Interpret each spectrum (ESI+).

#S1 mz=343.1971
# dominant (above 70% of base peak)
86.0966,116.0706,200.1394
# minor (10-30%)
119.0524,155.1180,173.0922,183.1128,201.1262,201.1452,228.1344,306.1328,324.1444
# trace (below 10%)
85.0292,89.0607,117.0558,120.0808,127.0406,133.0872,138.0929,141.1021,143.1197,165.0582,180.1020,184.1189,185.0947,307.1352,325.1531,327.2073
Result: C15H27N4O5+; most likely C15H26N4O5 as [M+H]+. No structure assigned. It comes off at 92 s.
Peaks:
85.0292: C4H5O2+
86.0966: C5H12N+
89.0607: C4H9O2+
116.0706: C5H10NO2+
120.0808: C8H10N+
141.1021: C7H13N2O+
155.1180: C8H15N2O+
173.0922: C7H13N2O3+
180.1020: C10H14NO2+
183.1128: C9H15N2O2+
200.1394: C9H18N3O2+
201.1262: C12H15N3+•
228.1344: C10H18N3O3+

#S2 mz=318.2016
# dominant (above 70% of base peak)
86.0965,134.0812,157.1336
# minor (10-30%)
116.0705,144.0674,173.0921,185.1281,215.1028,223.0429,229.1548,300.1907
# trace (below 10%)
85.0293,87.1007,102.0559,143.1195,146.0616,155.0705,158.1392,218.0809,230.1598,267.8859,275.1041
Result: C14H28N3O5+; most likely C14H27N3O5 as [M+H]+. No structure assigned. It comes off at 92 s.
Peaks:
85.0293: C4H5O2+
86.0965: C5H12N+
102.0559: C4H8NO2+
116.0705: C5H10NO2+
134.0812: C5H12NO3+
144.0674: C9H8N2+•
155.0705: C8H11O3+
157.1336: C8H17N2O+
173.0921: C7H13N2O3+
185.1281: C9H17N2O2+
215.1028: C9H15N2O4+
229.1548: C11H21N2O3+
300.1907: C14H26N3O4+

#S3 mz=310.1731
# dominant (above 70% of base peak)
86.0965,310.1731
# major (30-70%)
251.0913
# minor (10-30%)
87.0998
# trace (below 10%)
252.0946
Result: C13H25N3NaO4+; most likely C13H25N3O4 as [M+Na]+. No structure assigned. Class: Polypeptides. This ion alone may not settle the call. It comes off at 119 s.
Peaks:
86.0965: C5H12N+
310.1731: precursor

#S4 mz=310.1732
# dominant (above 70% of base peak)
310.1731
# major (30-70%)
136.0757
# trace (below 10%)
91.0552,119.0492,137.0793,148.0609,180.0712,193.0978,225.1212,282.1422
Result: C13H25N3NaO4+; most likely C13H25N3O4 as [M+Na]+. No structure assigned. This ion alone may not settle the call. It comes off at 43 s.
Peaks:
91.0552: C7H7+
119.0492: C8H7O+
136.0757: C8H10NO+
148.0609: C5H10NO4+
193.0978: C10H13N2O2+
225.1212: C9H18N2NaO3+
282.1422: C11H21N3NaO4+
310.1731: precursor

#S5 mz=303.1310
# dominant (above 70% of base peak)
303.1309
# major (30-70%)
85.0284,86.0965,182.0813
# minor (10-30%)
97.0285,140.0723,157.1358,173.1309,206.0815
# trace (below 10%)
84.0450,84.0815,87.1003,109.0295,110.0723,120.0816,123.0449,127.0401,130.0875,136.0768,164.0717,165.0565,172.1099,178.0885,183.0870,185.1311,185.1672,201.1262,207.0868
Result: C14H20N2NaO4+; most likely C14H20N2O4 as [M+Na]+. No structure assigned. Class: Carboxylic acids and derivatives. This ion alone may not settle the call. It comes off at 102 s.
Peaks:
84.0450: C4H6NO+
84.0815: C5H10N+
85.0284: C4H5O2+
86.0965: C5H12N+
97.0285: C5H5O2+
120.0816: C8H10N+
123.0449: C7H7O2+
127.0401: C7H6NNa+•
136.0768: C8H10NO+
164.0717: C9H10NO2+
165.0565: C12H7N+•
172.1099: C10H15NNa+
182.0813: C9H12NO3+
201.1262: C12H18NaO+
206.0815: C11H12NO3+
303.1309: precursor

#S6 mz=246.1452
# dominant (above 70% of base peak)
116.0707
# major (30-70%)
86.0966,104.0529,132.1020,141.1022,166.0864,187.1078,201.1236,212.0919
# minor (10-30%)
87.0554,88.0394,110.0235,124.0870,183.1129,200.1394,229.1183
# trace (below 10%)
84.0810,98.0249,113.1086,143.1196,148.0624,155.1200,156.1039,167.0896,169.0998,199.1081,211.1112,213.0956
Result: Ion formula C10H20N3O4+; adduct and structure open. Class: Carboxylic acids and derivatives. It comes off at 38 s.
Peaks:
84.0810: C5H10N+
86.0966: C5H12N+
87.0554: C3H7N2O+
88.0394: C3H6NO2+
110.0235: C5H4NO2+
116.0707: C5H10NO2+
124.0870: C6H10N3+
132.1020: C6H14NO2+
141.1022: C7H13N2O+
166.0864: C9H12NO2+
183.1129: C9H15N2O2+
187.1078: C8H15N2O3+
199.1081: C9H15N2O3+
200.1394: C9H18N3O2+
201.1236: C9H17N2O3+
229.1183: C10H17N2O4+

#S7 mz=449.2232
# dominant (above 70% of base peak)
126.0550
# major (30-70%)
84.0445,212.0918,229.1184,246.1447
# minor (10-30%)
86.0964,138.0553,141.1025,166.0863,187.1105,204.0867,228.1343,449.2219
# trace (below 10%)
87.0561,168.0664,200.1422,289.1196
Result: C18H33N4O9+; most likely C18H32N4O9 as [M+H]+. No structure assigned. It comes off at 40 s.
Peaks:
84.0445: C4H6NO+
86.0964: C5H12N+
87.0561: C3H7N2O+
126.0550: C6H8NO2+
138.0553: C7H8NO2+
141.1025: C7H13N2O+
166.0863: C9H12NO2+
168.0664: C8H10NO3+
187.1105: C11H13N3+•
204.0867: C8H14NO5+
212.0918: C10H14NO4+
228.1343: C10H18N3O3+
229.1184: C10H17N2O4+
246.1447: C10H20N3O4+
289.1196: C15H17N2O4+
449.2219: precursor
Candidates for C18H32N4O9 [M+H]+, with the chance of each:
10% CC(=O)NC1C(NC(=O)CC(N)C(=O)NC(CC(C)C)C(=O)O)OC(CO)C(O)C1O (in silico)
3% CCC(C)C(NC(=O)C(N)CC(=O)NC1OC(CO)C(O)C(O)C1NC(C)=O)C(=O)O (in silico)
87% something else

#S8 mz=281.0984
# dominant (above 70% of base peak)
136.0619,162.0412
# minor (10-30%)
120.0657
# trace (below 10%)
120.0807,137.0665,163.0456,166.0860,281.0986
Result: C10H13N6O4+; most likely C10H12N6O4 as [M+H]+. No structure assigned. It comes off at 64 s.
Peaks:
120.0657: C4H10NO3+
136.0619: C5H6N5+
162.0412: C6H4N5O+
281.0986: precursor
Candidates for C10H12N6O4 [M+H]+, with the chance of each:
47% 3-hydroxy-2-(7H-purin-6-ylcarbamoylamino)butanoic acid, CC(O)C(NC(=O)Nc1ncnc2nc[nH]c12)C(=O)O
53% something else

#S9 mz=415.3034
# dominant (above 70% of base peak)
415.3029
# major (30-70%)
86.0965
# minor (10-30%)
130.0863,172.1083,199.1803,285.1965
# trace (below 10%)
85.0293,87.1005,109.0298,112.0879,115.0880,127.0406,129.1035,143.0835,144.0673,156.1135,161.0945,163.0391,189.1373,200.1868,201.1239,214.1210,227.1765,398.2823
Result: C19H39N6O4+; most likely C19H38N6O4 as [M+H]+. No structure assigned. Class: Polypeptides. It comes off at 94 s.
Peaks:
85.0293: C4H5O2+
86.0965: C5H12N+
112.0879: C5H10N3+
130.0863: C6H12NO2+
156.1135: C7H14N3O+
161.0945: C9H11N3+•
163.0391: C9H7O3+
172.1083: C7H14N3O2+
199.1803: C11H23N2O+
200.1868: C9H22N5+
201.1239: C9H17N2O3+
227.1765: C12H23N2O2+
415.3029: precursor

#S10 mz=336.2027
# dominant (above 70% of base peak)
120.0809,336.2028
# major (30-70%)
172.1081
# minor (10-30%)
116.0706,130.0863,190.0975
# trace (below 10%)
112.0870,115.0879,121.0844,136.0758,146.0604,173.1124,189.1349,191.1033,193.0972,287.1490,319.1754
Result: C16H26N5O3+; most likely C16H25N5O3 as [M+H]+. No structure assigned. Class: Carboxylic acids and derivatives. It comes off at 67 s.
Peaks:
112.0870: C5H10N3+
116.0706: C5H10NO2+
120.0809: C8H10N+
130.0863: C6H12NO2+
136.0758: C8H10NO+
146.0604: C9H8NO+
172.1081: C7H14N3O2+
189.1349: C7H17N4O2+
190.0975: C10H12N3O+
193.0972: C10H13N2O2+
287.1490: C15H19N4O2+
319.1754: C16H23N4O3+
336.2028: precursor
Candidates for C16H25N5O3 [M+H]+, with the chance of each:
9% COC(=O)C(CCCNC(=N)N)NC(=O)C(N)Cc1ccccc1 (in silico)
4% N=C(N)NCCCCC(NC(=O)C(N)Cc1ccccc1)C(=O)O (in silico)
87% something else

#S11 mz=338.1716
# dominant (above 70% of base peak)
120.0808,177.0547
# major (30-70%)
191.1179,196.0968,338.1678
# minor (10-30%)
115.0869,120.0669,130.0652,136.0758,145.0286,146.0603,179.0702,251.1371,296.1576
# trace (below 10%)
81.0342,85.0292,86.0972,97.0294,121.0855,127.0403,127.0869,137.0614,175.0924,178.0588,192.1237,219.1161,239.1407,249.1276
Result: C16H24N3O5+; most likely C16H23N3O5 as [M+H]+. No structure assigned. Class: Polypeptides. It comes off at 102 s.
Peaks:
81.0342: C5H5O+
85.0292: C4H5O2+
86.0972: C5H12N+
97.0294: C5H5O2+
115.0869: C5H11N2O+
120.0808: C8H10N+
127.0869: C6H11N2O+
130.0652: C9H8N+
136.0758: C8H10NO+
145.0286: C9H5O2+
146.0603: C9H8NO+
177.0547: C10H9O3+
179.0702: C10H11O3+
191.1179: C11H15N2O+
196.0968: C10H14NO3+
338.1678: precursor
Candidates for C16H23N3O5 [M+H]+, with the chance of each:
8% Ala-Phe-Thr, CC(N)C(=O)NC(Cc1ccccc1)C(=O)NC(C(=O)O)C(C)O
5% COC(=O)C(Cc1ccc(O)cc1)NC(=O)C(C)NC(=O)C(C)N (in silico)
3% Phe-Ala-Thr, CC(NC(=O)C(N)Cc1ccccc1)C(=O)NC(C(=O)O)C(C)O
84% something else

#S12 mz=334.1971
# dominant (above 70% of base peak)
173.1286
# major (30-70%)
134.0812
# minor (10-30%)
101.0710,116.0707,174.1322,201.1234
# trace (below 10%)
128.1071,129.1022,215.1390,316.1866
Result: C14H28N3O6+; most likely C14H27N3O6 as [M+H]+. No structure assigned. It comes off at 42 s.
Peaks:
101.0710: C4H9N2O+
116.0707: C5H10NO2+
128.1071: C7H14NO+
129.1022: C6H13N2O+
134.0812: C5H12NO3+
173.1286: C8H17N2O2+
201.1234: C9H17N2O3+
215.1390: C10H19N2O3+
316.1866: C14H26N3O5+

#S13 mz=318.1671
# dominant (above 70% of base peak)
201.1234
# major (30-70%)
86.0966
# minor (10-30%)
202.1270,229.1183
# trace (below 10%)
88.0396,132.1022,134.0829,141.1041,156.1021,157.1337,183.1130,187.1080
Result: C13H24N3O6+; most likely C13H23N3O6 as [M+H]+. No structure assigned. Class: Polypeptides. It comes off at 71 s.
Peaks:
86.0966: C5H12N+
88.0396: C3H6NO2+
132.1022: C6H14NO2+
156.1021: C8H14NO2+
157.1337: C8H17N2O+
183.1130: C9H15N2O2+
187.1080: C8H15N2O3+
201.1234: C9H17N2O3+
229.1183: C10H17N2O4+
Candidates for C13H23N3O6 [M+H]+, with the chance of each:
12% Asp-Leu-Ala, CC(C)CC(NC(=O)C(N)CC(=O)O)C(=O)NC(C)C(=O)O
7% Asp-Ile-Ala, CCC(C)C(NC(=O)C(N)CC(=O)O)C(=O)NC(C)C(=O)O
81% something else

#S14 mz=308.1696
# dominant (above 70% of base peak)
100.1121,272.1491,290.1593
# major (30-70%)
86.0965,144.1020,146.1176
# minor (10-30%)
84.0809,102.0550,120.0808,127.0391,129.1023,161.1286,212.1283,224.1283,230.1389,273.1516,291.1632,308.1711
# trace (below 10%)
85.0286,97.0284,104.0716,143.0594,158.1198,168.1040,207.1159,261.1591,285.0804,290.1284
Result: Ion formula probably C13H26NO7+. It comes off at 54 s.
Peaks:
84.0809: C5H10N+
85.0286: C4H5O2+
86.0965: C5H12N+
97.0284: C5H5O2+
100.1121: C6H14N+
102.0550: C4H8NO2+
104.0716: C4H10NO2+
120.0808: C8H10N+
127.0391: C6H7O3+
144.1020: C7H14NO2+
146.1176: C7H16NO2+
212.1283: C11H18NO3+
224.1283: C12H18NO3+
230.1389: C11H20NO4+
272.1491: C13H22NO5+
290.1593: C13H24NO6+
308.1711: precursor

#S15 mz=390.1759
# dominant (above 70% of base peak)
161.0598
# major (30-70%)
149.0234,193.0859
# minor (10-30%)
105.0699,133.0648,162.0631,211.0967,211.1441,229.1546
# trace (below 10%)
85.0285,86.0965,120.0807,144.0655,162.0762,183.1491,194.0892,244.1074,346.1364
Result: Ion formula C17H28NO9+; adduct and structure open. It comes off at 103 s.
Peaks:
85.0285: C4H5O2+
105.0699: C8H9+
133.0648: C9H9O+
149.0234: C8H5O3+
161.0598: C10H9O2+
162.0762: C6H12NO4+
193.0859: C11H13O3+
211.0967: C11H15O4+

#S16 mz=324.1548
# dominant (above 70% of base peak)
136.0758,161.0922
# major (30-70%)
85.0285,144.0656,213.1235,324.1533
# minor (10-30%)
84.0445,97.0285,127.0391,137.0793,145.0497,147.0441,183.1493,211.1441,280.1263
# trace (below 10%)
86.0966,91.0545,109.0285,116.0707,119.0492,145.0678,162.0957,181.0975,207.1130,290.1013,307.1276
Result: Ion C15H22N3O5+; neutral C15H21N3O5, RDBE 7; structure open. It comes off at 41 s.
Peaks:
84.0445: C4H6NO+
85.0285: C4H5O2+
86.0966: C5H12N+
91.0545: C7H7+
97.0285: C5H5O2+
109.0285: C6H5O2+
116.0707: C5H10NO2+
119.0492: C8H7O+
127.0391: C6H7O3+
136.0758: C8H10NO+
144.0656: C6H10NO3+
145.0497: C6H9O4+
147.0441: C9H7O2+
161.0922: C6H13N2O3+
181.0975: C9H13N2O2+
183.1493: C10H19N2O+
207.1130: C11H15N2O2+
211.1441: C11H19N2O2+
213.1235: C10H17N2O3+
307.1276: C15H19N2O5+
324.1533: precursor

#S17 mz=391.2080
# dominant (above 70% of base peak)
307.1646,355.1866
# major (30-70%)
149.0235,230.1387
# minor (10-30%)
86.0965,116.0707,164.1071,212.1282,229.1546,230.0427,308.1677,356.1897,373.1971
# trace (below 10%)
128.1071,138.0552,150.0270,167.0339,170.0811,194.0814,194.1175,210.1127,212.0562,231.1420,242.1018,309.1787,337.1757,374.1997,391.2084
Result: C17H31N2O8+; most likely C17H30N2O8 as [M+H]+. No structure assigned. Class: Carboxylic acids and derivatives. It comes off at 84 s.
Peaks:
86.0965: C5H12N+
116.0707: C5H10NO2+
128.1071: C7H14NO+
138.0552: C7H8NO2+
149.0235: C8H5O3+
164.1071: C10H14NO+
167.0339: C8H7O4+
170.0811: C8H12NO3+
194.0814: C10H12NO3+
194.1175: C11H16NO2+
210.1127: C11H16NO3+
212.0562: C9H10NO5+
212.1282: C11H18NO3+
229.1546: C11H21N2O3+
230.0427: C9H10O7+•
230.1387: C11H20NO4+
242.1018: C11H16NO5+
307.1646: C16H23N2O4+
337.1757: C17H25N2O5+
355.1866: C17H27N2O6+
373.1971: C17H29N2O7+
391.2084: precursor
Candidates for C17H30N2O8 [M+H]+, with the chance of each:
15% CC(C)CC(NCC(=O)C(O)C(O)C(O)CO)C(=O)N1CCCC1C(=O)O (in silico)
85% something else

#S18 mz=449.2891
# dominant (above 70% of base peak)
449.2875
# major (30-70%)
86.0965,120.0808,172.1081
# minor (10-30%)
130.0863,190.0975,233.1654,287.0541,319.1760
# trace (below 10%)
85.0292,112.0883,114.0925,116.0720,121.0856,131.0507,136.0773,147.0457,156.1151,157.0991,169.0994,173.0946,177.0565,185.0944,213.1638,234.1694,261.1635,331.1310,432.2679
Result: C22H37N6O4+; most likely C22H36N6O4 as [M+H]+. No structure assigned. Class: Polypeptides. It comes off at 114 s.
Peaks:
85.0292: C4H5O2+
86.0965: C5H12N+
120.0808: C8H10N+
130.0863: C6H12NO2+
172.1081: C7H14N3O2+
173.0946: C10H11N3+•
190.0975: C10H12N3O+
213.1638: C16H21+
233.1654: C14H21N2O+
319.1760: C16H23N4O3+
449.2875: precursor

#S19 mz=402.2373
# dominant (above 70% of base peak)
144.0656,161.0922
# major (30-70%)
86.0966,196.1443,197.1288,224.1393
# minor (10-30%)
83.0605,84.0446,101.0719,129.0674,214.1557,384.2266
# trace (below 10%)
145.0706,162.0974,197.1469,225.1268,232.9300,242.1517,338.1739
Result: C17H32N5O6+; most likely C17H31N5O6 as [M+H]+. No structure assigned. Class: Polypeptides. It comes off at 77 s.
Peaks:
83.0605: C4H7N2+
84.0446: C4H6NO+
86.0966: C5H12N+
101.0719: C4H9N2O+
144.0656: C6H10NO3+
161.0922: C6H13N2O3+
196.1443: C10H18N3O+
197.1288: C10H17N2O2+
214.1557: C10H20N3O2+
224.1393: C11H18N3O2+
384.2266: C17H30N5O5+
Candidates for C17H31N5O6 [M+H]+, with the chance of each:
19% COC(=O)C(CCC(N)=O)NC(=O)C(CC(C)C)NC(=O)C(N)CCC(N)=O (in silico)
81% something else

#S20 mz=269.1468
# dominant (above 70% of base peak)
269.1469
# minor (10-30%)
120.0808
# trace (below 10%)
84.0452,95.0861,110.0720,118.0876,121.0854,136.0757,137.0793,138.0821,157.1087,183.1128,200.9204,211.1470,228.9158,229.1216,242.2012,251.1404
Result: C11H22N2NaO4+; most likely C11H22N2O4 as [M+Na]+. No structure assigned. Class: Carboxylic acids and derivatives. This ion alone may not settle the call. It comes off at 56 s.
Peaks:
84.0452: C4H6NO+
95.0861: C7H11+
120.0808: C8H10N+
136.0757: C8H10NO+
183.1128: C9H15N2O2+
269.1469: precursor

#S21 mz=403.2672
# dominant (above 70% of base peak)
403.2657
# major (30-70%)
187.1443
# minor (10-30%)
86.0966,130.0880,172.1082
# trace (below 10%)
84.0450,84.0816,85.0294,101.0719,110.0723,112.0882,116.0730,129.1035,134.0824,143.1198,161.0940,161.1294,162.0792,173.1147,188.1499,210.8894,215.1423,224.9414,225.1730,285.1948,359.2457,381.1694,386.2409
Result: C17H35N6O5+; most likely C17H34N6O5 as [M+H]+. No structure assigned. Class: Polypeptides. It comes off at 50 s.
Peaks:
84.0450: C4H6NO+
84.0816: C5H10N+
85.0294: C4H5O2+
86.0966: C5H12N+
101.0719: C4H9N2O+
161.1294: C7H17N2O2+
172.1082: C7H14N3O2+
187.1443: C9H19N2O2+
386.2409: C17H32N5O5+
403.2657: precursor

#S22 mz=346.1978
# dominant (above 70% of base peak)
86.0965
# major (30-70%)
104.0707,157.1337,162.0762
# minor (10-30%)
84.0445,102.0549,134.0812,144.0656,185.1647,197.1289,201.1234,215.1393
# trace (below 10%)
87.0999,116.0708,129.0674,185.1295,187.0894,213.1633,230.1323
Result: C15H28N3O6+; most likely C15H27N3O6 as [M+H]+. No structure assigned. It comes off at 104 s.
Peaks:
84.0445: C4H6NO+
86.0965: C5H12N+
102.0549: C4H8NO2+
104.0707: C4H10NO2+
116.0708: C5H10NO2+
134.0812: C5H12NO3+
144.0656: C6H10NO3+
157.1337: C8H17N2O+
162.0762: C6H12NO4+
185.1295: C9H17N2O2+
185.1647: C10H21N2O+
197.1289: C10H17N2O2+
201.1234: C9H17N2O3+
215.1393: C10H19N2O3+

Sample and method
Organism or sample type: Zea mays
Mass spectrometer: Q-Exactive
Study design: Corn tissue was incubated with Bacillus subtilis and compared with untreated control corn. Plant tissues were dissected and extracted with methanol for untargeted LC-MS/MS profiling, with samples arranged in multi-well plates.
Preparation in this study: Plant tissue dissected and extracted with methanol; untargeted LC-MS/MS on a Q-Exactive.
Treatment: untreated control
Material: corn plant tissue
Extract: methanol
Data set: Corn-Bacillus Interaction V
Keywords: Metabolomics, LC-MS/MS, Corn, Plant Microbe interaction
